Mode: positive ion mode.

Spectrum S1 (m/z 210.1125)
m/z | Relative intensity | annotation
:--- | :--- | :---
210.113 | 999 | C11H16NO3+ precursor
96.045 | 519 | C5H6NO+
59.050 | 217 | C3H7O+
103.076 | 208 | C5H11O2+
89.060 | 144 | 
109.065 | 111 | C7H9O+
151.076 | 97 | C9H11O2+ (loss of C2H5NO)
99.044 | 70 | C5H7O2+
69.070 | 59 | C5H9+
123.081 | 58 | C8H11O+ (loss of C3H5NO2)
95.049 | 55 | C6H7O+
149.096 | 54 | C10H13O+ (loss of CH3NO2)
177.055 | 53 | 
107.086 | 51 | C8H11+
191.107 | 51 | 
93.070 | 40 | C7H9+
105.070 | 40 | C8H9+
135.081 | 39 | C9H11O+ (loss of C2H5NO2)
121.101 | 38 | 
55.018 | 38 | C3H3O+
121.065 | 37 | C8H9O+ (loss of C3H7NO2)
95.085 | 37 | C7H11+
Result: Ion formula C11H16NO3+; adduct and structure open. Eluted at 1.4 min.

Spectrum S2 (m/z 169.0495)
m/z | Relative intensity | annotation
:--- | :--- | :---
141.055 | 999 | C7H9O3+ (loss of CO)
169.050 | 567 | C8H9O4+ precursor
109.029 | 341 | C6H5O2+ (loss of C2H4O2)
126.031 | 196 | C6H6O3+•
123.081 | 187 | 
109.065 | 116 | 
95.086 | 104 | 
111.044 | 95 | C6H7O2+ (loss of C2H2O2)
154.026 | 81 | 
151.076 | 78 | 
81.034 | 75 | C5H5O+ (loss of C3H4O3)
81.070 | 74 | C6H9+ (loss of C2O4)
84.960 | 48 | 
105.070 | 41 | 
111.008 | 40 | C5H3O3+ (loss of C3H6O)
125.060 | 38 | 
142.058 | 35 | 
133.065 | 34 | 
56.965 | 31 | 
Result: Likely formula C8H8O4 ([M+H]+, ion C8H9O4+). Eluted at 1.4 min.
Candidates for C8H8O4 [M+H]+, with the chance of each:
2,6-Dimethoxyquinone, COC1=CC(=O)C=C(OC)C1=O: 0.18
2,5-Dimethoxy-1,4-benzoquinone, COC1=CC(=O)C(OC)=CC1=O: 0.14
4,5-dimethoxycyclohexa-3,5-diene-1,2-dione, COC1=CC(=O)C(=O)C=C1OC: 0.05
3,5-dimethoxycyclohexa-3,5-diene-1,2-dione, COC1=CC(=O)C(=O)C(OC)=C1: 0.04
other: 0.59

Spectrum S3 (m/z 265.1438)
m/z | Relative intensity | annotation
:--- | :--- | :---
265.145 | 999 | C15H21O4+ precursor
175.076 | 631 | C11H11O2+ (loss of C4H10O2)
247.133 | 480 | C15H19O3+ (loss of H2O)
135.080 | 409 | C9H11O+
161.096 | 406 | C11H13O+
173.060 | 400 | 
121.065 | 368 | C8H9O+
203.106 | 349 | C13H15O2+ (loss of C2H6O2)
120.081 | 334 | 
119.086 | 326 | C9H11+
201.128 | 320 | C14H17O+ (loss of CH2O2 + H2O)
187.112 | 319 | C13H15O+ (loss of C2H6O3)
165.091 | 316 | C10H13O2+
223.094 | 314 | 
205.087 | 310 | C12H13O3+ (loss of C3H8O)
175.112 | 300 | C12H15O+ (loss of C3H6O3)
109.065 | 293 | C7H9O+
159.081 | 286 | C11H11O+
95.049 | 266 | C6H7O+
145.065 | 257 | C10H9O+
178.987 | 251 | 
111.044 | 246 | C6H7O2+
Result: Level 4: C15H21O4+. Eluted at 1.4 min.

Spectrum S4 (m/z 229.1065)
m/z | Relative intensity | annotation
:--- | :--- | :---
181.050 | 999 | C9H9O4+ (loss of C2H8O)
167.071 | 931 | C9H11O3+ (loss of C2H6O2)
165.092 | 674 | C10H13O2+ (loss of CH2O2 + H2O)
109.065 | 671 | C7H9O+
123.081 | 612 | C8H11O+
193.087 | 532 | C11H13O3+ (loss of 2 H2O)
183.102 | 521 | C10H15O3+ (loss of CH2O2)
203.059 | 494 | 
193.122 | 488 | 
151.076 | 487 | C9H11O2+ (loss of C2H6O3)
229.104 | 460 | 
99.044 | 435 | C5H7O2+
125.060 | 431 | C7H9O2+
95.049 | 421 | C6H7O+
158.997 | 405 | 
81.070 | 386 | C6H9+
147.081 | 380 | C10H11O+ (loss of CH6O4)
211.096 | 348 | C11H15O4+ (loss of H2O)
97.065 | 328 | C6H9O+
135.080 | 319 | C9H11O+ (loss of C2H6O4)
185.049 | 311 | 
141.055 | 304 | C7H9O3+ (loss of C4H8O2)
Result: Likely formula C11H16O5 ([M+H]+, ion C11H17O5+). Eluted at 1.5 min.

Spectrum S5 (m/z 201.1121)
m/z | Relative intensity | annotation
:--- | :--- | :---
99.044 | 999 | C5H7O2+
183.102 | 600 | C10H15O3+ (loss of H2O)
165.091 | 304 | C10H13O2+ (loss of 2 H2O)
155.107 | 271 | C9H15O2+ (loss of CH2O2)
137.096 | 217 | C9H13O+ (loss of CH2O2 + H2O)
127.076 | 203 | C7H11O2+ (loss of C3H6O2)
123.081 | 171 | C8H11O+ (loss of C2H6O3)
102.092 | 158 | 
95.086 | 152 | C7H11+
141.091 | 151 | C8H13O2+ (loss of C2H4O2)
125.060 | 140 | C7H9O2+ (loss of C3H8O2)
71.050 | 105 | C4H7O+
81.070 | 92 | C6H9+
97.065 | 92 | C6H9O+
119.086 | 89 | C9H11+ (loss of CH6O4)
201.110 | 85 | C10H17O4+ precursor
93.070 | 79 | C7H9+
109.101 | 75 | C8H13+ (loss of C2H4O4)
147.081 | 75 | C10H11O+ (loss of 3 H2O)
83.050 | 51 | C5H7O+
95.049 | 51 | C6H7O+
109.065 | 41 | C7H9O+ (loss of C3H8O3)
Result: Ion formula C10H17O4+; adduct and structure open. Eluted at 1.5 min.

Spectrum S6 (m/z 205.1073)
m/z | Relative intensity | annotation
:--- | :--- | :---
123.081 | 999 | C8H11O+ (loss of CH6O4)
151.076 | 531 | C9H11O2+ (loss of 3 H2O)
169.086 | 346 | C9H13O3+ (loss of 2 H2O)
95.086 | 260 | C7H11+
187.097 | 231 | C9H15O4+ (loss of H2O)
141.091 | 155 | C8H13O2+ (loss of CH2O2 + H2O)
81.070 | 150 | C6H9+
105.070 | 104 | C8H9+
137.060 | 76 | C8H9O2+ (loss of CH8O3)
145.065 | 67 | 
79.055 | 63 | C6H7+
178.050 | 44 | 
109.065 | 44 | C7H9O+ (loss of C2H8O4)
173.060 | 43 | 
124.084 | 42 | 
56.965 | 41 | 
97.065 | 41 | C6H9O+
163.940 | 38 | 
Result: Likely formula C9H16O5 ([M+H]+, ion C9H17O5+). Eluted at 1.5 min.

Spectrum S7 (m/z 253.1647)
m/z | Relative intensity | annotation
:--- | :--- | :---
89.060 | 999 | C4H9O2+
133.086 | 343 | C6H13O3+
195.123 | 235 | C8H19O5+ (loss of C3H6O)
59.050 | 180 | C3H7O+
151.097 | 87 | C6H15O4+
107.070 | 66 | C4H11O3+
103.075 | 62 | C5H11O2+
87.044 | 58 | C4H7O2+
189.044 | 44 | 
177.112 | 43 | C8H17O4+ (loss of C3H8O2)
235.096 | 42 | 
56.965 | 39 | 
109.065 | 38 | 
253.164 | 37 | C11H25O6+ precursor
136.076 | 35 | 
123.044 | 34 | 
121.065 | 33 | 
95.049 | 33 | 
95.086 | 32 | 
208.098 | 32 | 
93.070 | 30 | 
Result: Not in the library, but it fragments like Tetraethyleneglycol monobutyl ether (CCCCOCCOCCOCCOCCO) offset by +1.9793 = +O -CH2. That gives C11H24O6 ([M+H]+). The link is tentative. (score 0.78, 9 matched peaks). Eluted at 1.5 min.

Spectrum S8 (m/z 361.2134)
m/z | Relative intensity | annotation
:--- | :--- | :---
144.081 | 999 | C10H10N+
161.108 | 224 | C10H13N2+
181.050 | 139 | C9H9O4+
145.084 | 40 | 
Result: Likely formula C20H28N2O4 ([M+H]+, ion C20H29N2O4+). Eluted at 1.5 min.
Candidates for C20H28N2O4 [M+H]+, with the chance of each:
O=C(CCCCCCCC(O)C(=O)O)NCCc1c[nH]c2ccccc12 (in silico): 0.14
O=C(O)CCCCCCC(O)CC(=O)NCCc1c[nH]c2ccccc12 (in silico): 0.05
other: 0.81

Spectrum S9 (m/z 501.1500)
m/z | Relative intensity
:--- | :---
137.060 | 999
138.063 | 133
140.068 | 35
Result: Unknown. Eluted at 1.6 min.

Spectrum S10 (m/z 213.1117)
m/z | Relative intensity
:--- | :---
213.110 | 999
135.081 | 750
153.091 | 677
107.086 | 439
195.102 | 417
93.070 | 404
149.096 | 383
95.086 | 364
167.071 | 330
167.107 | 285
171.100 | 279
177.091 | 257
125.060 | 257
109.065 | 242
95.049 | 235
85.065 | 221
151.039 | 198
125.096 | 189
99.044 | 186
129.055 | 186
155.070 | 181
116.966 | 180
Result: No annotation. Eluted at 1.6 min.

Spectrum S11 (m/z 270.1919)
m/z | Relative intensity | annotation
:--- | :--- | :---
89.060 | 999 | C4H9O2+
133.086 | 415 | C6H13O3+
253.165 | 353 | C11H25O6+ (loss of NH3)
195.123 | 279 | C8H19O5+ (loss of C3H9NO)
151.097 | 186 | C6H15O4+
59.050 | 177 | C3H7O+
103.075 | 123 | C5H11O2+
147.102 | 76 | C7H15O3+
177.112 | 71 | C8H17O4+ (loss of C3H11NO2)
107.071 | 52 | C4H11O3+
99.044 | 48 | C5H7O2+
84.960 | 43 | 
95.086 | 42 | C7H11+
125.060 | 42 | C7H9O2+
109.065 | 39 | 
95.049 | 34 | 
137.060 | 31 | 
87.044 | 31 | 
Result: Likely formula C11H24O6 ([M+NH4]+, ion C11H28NO6+). Likely class: Organooxygen compounds. Eluted at 1.6 min.
Candidates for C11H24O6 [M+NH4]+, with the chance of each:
CC(CO)OCCOCCOCCOCCO (in silico): 0.10
CC(O)COCCOCCOCCOCCO: 0.10
2,5,8,11,14-Pentaoxahexadecan-16-ol, COCCOCCOCCOCCOCCO: 0.07
other: 0.73

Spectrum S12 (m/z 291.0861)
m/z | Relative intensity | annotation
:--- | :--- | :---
139.039 | 999 | C7H7O3+
123.044 | 512 | C7H7O2+
147.044 | 185 | C9H7O2+
165.055 | 163 | C9H9O3+
207.066 | 83 | C11H11O4+ (loss of C4H4O2)
161.060 | 48 | C10H9O2+
291.087 | 44 | C15H15O6+ precursor
179.070 | 33 | C10H11O3+
Result: [M+H]+, C15H14O6, Oc1cc(O)c2c(c1)OC(c1ccc(O)c(O)c1)C(O)C2, epicatechin [level 2] Alternative with the same formula: 3`,4,4`,5,7-Pentahydroxyflavan (Oc1cc(O)c2c(c1)OC(c1ccc(O)c(O)c1)CC2O). Belongs to Phenylpropanoids and polyketides / Flavonoids. Eluted at 1.6 min.

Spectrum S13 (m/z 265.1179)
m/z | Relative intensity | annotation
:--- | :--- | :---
130.050 | 999 | C5H8NO3+
84.045 | 200 | C4H6NO+
136.076 | 162 | C8H10NO+
91.054 | 157 | C7H7+ benzyl/tropylium
129.066 | 129 | C5H9N2O2+
147.076 | 120 | C5H11N2O3+
83.061 | 47 | C4H7N2+
101.071 | 35 | C4H9N2O+
Result: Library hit: Phenylacetylglutamine; C13H16N2O4; [M+H]+; NC(=O)CCC(NC(=O)Cc1ccccc1)C(=O)O. (Organic acids and derivatives / Carboxylic acids and derivatives). Eluted at 1.6 min.

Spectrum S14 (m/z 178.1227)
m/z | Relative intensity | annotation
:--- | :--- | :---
178.123 | 999 | C11H16NO+ precursor
119.049 | 525 | C8H7O+ (loss of C3H9N)
58.066 | 188 | C3H8N+
91.054 | 129 | C7H7+ (loss of C4H9NO)
147.044 | 90 | 
160.076 | 21 | 
133.102 | 18 | 
59.074 | 17 | 
Result: Ion formula C11H16NO+; adduct and structure open. Eluted at 1.6 min.
Candidates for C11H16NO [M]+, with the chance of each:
(2-formylphenyl)methyl-trimethylazanium, C[N+](C)(C)Cc1ccccc1C=O: 0.16
trimethyl(phenacyl)azanium, C[N+](C)(C)CC(=O)c1ccccc1: 0.09
(3-formylphenyl)methyl-trimethylazanium, C[N+](C)(C)Cc1cccc(C=O)c1: 0.06
other: 0.69

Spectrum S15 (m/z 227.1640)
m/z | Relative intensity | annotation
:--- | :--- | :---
125.096 | 999 | C8H13O+
123.081 | 394 | C8H11O+
109.101 | 368 | C8H13+
167.070 | 336 | 
151.112 | 325 | C10H15O+ (loss of C3H8O2)
99.044 | 307 | C5H7O2+
209.154 | 291 | C13H21O2+ (loss of H2O)
125.060 | 282 | C7H9O2+
109.065 | 216 | C7H9O+
71.050 | 206 | C4H7O+
149.096 | 196 | C10H13O+ (loss of C3H10O2)
69.034 | 177 | C4H5O+
107.086 | 173 | C8H11+
167.107 | 155 | C10H15O2+ (loss of C3H8O)
191.143 | 154 | C13H19O+ (loss of 2 H2O)
121.101 | 148 | 
85.065 | 144 | C5H9O+
93.070 | 141 | C7H9+
95.086 | 139 | C7H11+
209.118 | 134 | 
181.050 | 133 | 
95.049 | 132 | C6H7O+
Result: Ion formula C13H23O3+; adduct and structure open. Eluted at 1.6 min.

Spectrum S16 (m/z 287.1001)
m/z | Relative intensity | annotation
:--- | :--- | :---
287.100 | 999 | C13H16N2NaO4+ precursor
270.074 | 210 | C13H13NNaO4+ (loss of NH3)
123.053 | 144 | C4H8N2NaO+
152.032 | 89 | C5H7NNaO3+
151.048 | 73 | C5H8N2NaO2+
169.059 | 64 | C5H10N2NaO3+
242.079 | 36 | 
159.042 | 20 | 
241.096 | 12 | 
125.060 | 12 | 
271.077 | 12 | 
168.139 | 10 | 
101.060 | 10 | 
91.054 | 9 | 
124.037 | 9 | 
269.089 | 8 | 
254.089 | 8 | 
86.060 | 7 | 
162.076 | 7 | 
Result: Putatively Phenylacetylglutamine (C13H16N2O4, [M+Na]+): NC(=O)CCC(NC(=O)Cc1ccccc1)C(=O)O. Belongs to Organic acids and derivatives / Carboxylic acids and derivatives. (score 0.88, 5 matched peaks). Eluted at 1.6 min.

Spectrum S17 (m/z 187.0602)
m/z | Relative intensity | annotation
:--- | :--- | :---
155.034 | 999 | C7H7O4+ (loss of CH4O)
127.039 | 531 | C6H7O3+ (loss of C2H4O2)
141.055 | 217 | C7H9O3+ (loss of CH2O2)
151.076 | 138 | 
123.081 | 134 | 
154.058 | 102 | 
81.070 | 100 | C6H9+
109.065 | 91 | C7H9O+ (loss of CH2O4)
169.086 | 89 | 
109.029 | 74 | C6H5O2+ (loss of C2H6O3)
111.044 | 66 | C6H7O2+ (loss of C2H4O3)
95.086 | 52 | 
153.031 | 49 | 
127.075 | 47 | 
126.063 | 44 | 
99.081 | 44 | C6H11O+ (loss of C2O4)
56.965 | 43 | 
187.061 | 42 | C8H11O5+ precursor
169.050 | 39 | 
167.071 | 38 | 
141.091 | 35 | 
156.037 | 35 | 
Result: Likely formula C8H10O5 ([M+H]+, ion C8H11O5+). Eluted at 1.6 min.
Candidates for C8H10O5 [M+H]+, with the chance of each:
5,6-dimethoxybenzene-1,2,4-triol, COc1c(O)cc(O)c(O)c1OC: 0.08
3,6-dimethoxybenzene-1,2,4-triol, COc1cc(O)c(OC)c(O)c1O (in silico): 0.07
2,4-dimethoxybenzene-1,3,5-triol, COc1c(O)cc(O)c(OC)c1O: 0.04
4R-Talactone B, COC(=O)CC1=C(O)C(=O)OC1C: 0.04
other: 0.77

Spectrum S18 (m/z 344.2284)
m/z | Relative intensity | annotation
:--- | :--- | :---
89.060 | 999 | C4H9O2+
133.086 | 627 | C6H13O3+
327.201 | 262 | C14H31O8+ (loss of NH3)
177.112 | 152 | C8H17O4+
87.044 | 31 | 
Result: C14H30O8, seen as [M+NH4]+; assigned to heptaethylene glycol, OCCOCCOCCOCCOCCOCCOCCO. Likely class: Organooxygen compounds. Eluted at 1.7 min.
Candidates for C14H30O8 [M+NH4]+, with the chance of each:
heptaethylene glycol, OCCOCCOCCOCCOCCOCCOCCO: 0.96
other: 0.04

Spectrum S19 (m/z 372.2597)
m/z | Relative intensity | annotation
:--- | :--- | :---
89.060 | 999 | C4H9O2+
133.086 | 906 | C6H13O3+
327.202 | 668 | C14H31O8+ (loss of C2H7N)
177.112 | 264 | C8H17O4+
372.260 | 74 | C16H38NO8+ precursor
239.149 | 51 | C10H23O6+
283.175 | 47 | C12H27O7+ (loss of C4H11NO)
221.139 | 45 | 
328.205 | 42 | 
87.044 | 33 | 
Result: Likely formula C16H34O8 ([M+NH4]+, ion C16H38NO8+). Likely class: Organooxygen compounds. Eluted at 1.7 min.
Candidates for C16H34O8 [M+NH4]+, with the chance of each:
CCOCCOCCOCCOCCOCCOCCOCCO: 0.20
other: 0.80

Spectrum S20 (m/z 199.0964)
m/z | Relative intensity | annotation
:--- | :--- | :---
95.049 | 999 | C6H7O+
181.086 | 974 | C10H13O3+ (loss of H2O)
111.081 | 687 | C7H11O+ (loss of C3H4O3)
135.081 | 686 | C9H11O+ (loss of CH2O2 + H2O)
99.044 | 563 | C5H7O2+
163.076 | 501 | C10H11O2+ (loss of 2 H2O)
93.070 | 467 | C7H9+
139.076 | 412 | C8H11O2+ (loss of C2H4O2)
140.047 | 384 | C7H8O3+•
153.091 | 330 | C9H13O2+ (loss of CH2O2)
97.065 | 274 | C6H9O+
107.086 | 226 | C8H11+ (loss of C2H4O4)
181.122 | 218 | 
74.097 | 212 | 
121.065 | 202 | C8H9O+ (loss of C2H6O3)
199.097 | 197 | C10H15O4+ precursor
123.081 | 189 | C8H11O+ (loss of C2H4O3)
71.050 | 167 | C4H7O+
123.044 | 157 | C7H7O2+ (loss of C3H8O2)
163.112 | 138 | 
141.055 | 135 | C7H9O3+ (loss of C3H6O)
109.101 | 124 | C8H13+ (loss of C2H2O4)
Result: Ion formula C10H15O4+; adduct and structure open. Eluted at 1.8 min.

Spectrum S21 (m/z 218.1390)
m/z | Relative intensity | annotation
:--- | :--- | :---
183.102 | 999 | C10H15O3+ (loss of H2O + NH3)
99.044 | 309 | C5H7O2+
165.091 | 300 | C10H13O2+ (loss of 2 H2O + NH3)
143.070 | 161 | C7H11O3+ (loss of C3H9NO)
155.107 | 145 | C9H15O2+ (loss of CH5NO2)
123.080 | 105 | C8H11O+ (loss of C2H9NO3)
137.096 | 94 | C9H13O+ (loss of CH7NO3)
127.075 | 82 | C7H11O2+ (loss of C3H9NO2)
69.070 | 75 | C5H9+
125.060 | 69 | C7H9O2+ (loss of C3H11NO2)
97.065 | 57 | C6H9O+
176.039 | 55 | 
168.026 | 53 | 
95.086 | 51 | C7H11+
141.091 | 49 | C8H13O2+ (loss of C2H7NO2)
144.082 | 45 | 
184.105 | 44 | 
147.081 | 42 | C10H11O+ (loss of H9NO3)
119.086 | 37 | 
81.070 | 37 | 
91.054 | 36 | 
79.055 | 35 | 
Result: Likely formula C10H16O4 ([M+NH4]+, ion C10H20NO4+). Eluted at 1.8 min.
Candidates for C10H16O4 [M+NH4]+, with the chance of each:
6,9-dioxo-decanoic acid, CC(=O)CCC(=O)CCCCC(=O)O: 0.17
other: 0.83

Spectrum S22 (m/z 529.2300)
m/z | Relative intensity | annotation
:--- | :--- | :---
130.050 | 999 | C5H8NO3+
265.118 | 333 | C13H17N2O4+
102.092 | 224 | C5H12NO+
129.066 | 195 | C5H9N2O2+
136.076 | 174 | C8H10NO+
137.060 | 172 | C8H9O2+
146.118 | 145 | C7H16NO2+
167.070 | 134 | C9H11O3+
147.077 | 128 | C5H11N2O3+
84.045 | 125 | C4H6NO+
91.055 | 109 | C7H7+
248.092 | 95 | C13H14NO4+
287.100 | 78 | C10H15N4O6+
247.109 | 68 | C13H15N2O3+
259.075 | 41 | C18H11O2+
Result: Ion formula C26H33N4O8+; adduct and structure open. Likely class: Carboxylic acids and derivatives. Eluted at 1.8 min.
Candidates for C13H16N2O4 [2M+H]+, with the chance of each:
Phenylacetylglutamine, NC(=O)CCC(NC(=O)Cc1ccccc1)C(=O)O: 0.30
other: 0.70

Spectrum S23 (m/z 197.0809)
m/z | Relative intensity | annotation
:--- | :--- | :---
151.039 | 999 | C8H7O3+ (loss of C2H6O)
179.071 | 343 | C10H11O3+ (loss of H2O)
125.060 | 305 | C7H9O2+ (loss of C3H4O2)
73.029 | 296 | C3H5O2+
197.081 | 126 | C10H13O4+ precursor
182.058 | 51 | 
151.075 | 44 | C9H11O2+ (loss of CH2O2)
Result: Ion formula C10H13O4+; adduct and structure open. Likely class: Organooxygen compounds. Eluted at 1.8 min.

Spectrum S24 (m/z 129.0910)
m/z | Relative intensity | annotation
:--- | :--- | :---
83.086 | 999 | C6H11+ (loss of CH2O2)
55.055 | 610 | C4H7+ (loss of C3H6O2)
69.070 | 436 | C5H9+ (loss of C2H4O2)
84.045 | 133 | 
111.081 | 98 | C7H11O+ (loss of H2O)
55.018 | 55 | C3H3O+ (loss of C4H10O)
129.091 | 39 | C7H13O2+ precursor
56.965 | 33 | 
Result: Likely formula C7H12O2 ([M+H]+, ion C7H13O2+). Likely class: Lactones. Eluted at 1.8 min.
Candidates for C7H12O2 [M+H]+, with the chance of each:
CCC1CCCC(=O)O1: 0.04
4-butan-2-yloxetan-2-one, CCC(C)C1CC(=O)O1: 0.04
CC1CCC(=O)OC1C: 0.04
other: 0.88

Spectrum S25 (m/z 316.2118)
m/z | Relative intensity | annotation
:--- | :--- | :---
102.091 | 999 | C5H12NO+
316.212 | 410 | C16H30NO5+ precursor
123.117 | 225 | C9H15+
81.070 | 59 | C6H9+
62.061 | 58 | C2H8NO+
115.039 | 43 | C5H7O3+
128.107 | 37 | 
Result: Likely formula C16H29NO5 ([M+H]+, ion C16H30NO5+). Likely class: Fatty Acyls. Eluted at 1.8 min.
Candidates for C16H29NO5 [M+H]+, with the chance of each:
COC(=O)CCC(=O)OCCN1C(C)(C)CC(O)CC1(C)C: 0.11
CC1(C)CC(OC(=O)CCCC(=O)O)CC(C)(C)N1CCO (in silico): 0.03
COC(=O)CCC(=O)OC1CC(C)(C)N(CCO)C(C)(C)C1 (in silico): 0.03
other: 0.83

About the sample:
Organism or sample type: Homo sapiens
Instrument: Q Exactive
Clinical group: healthy
Method: C18 positive ESI, Q Exactive
Material: vagina
Extract: ethanol-water (9:1)
Project: Amerindians UrbanizationGradient
Repository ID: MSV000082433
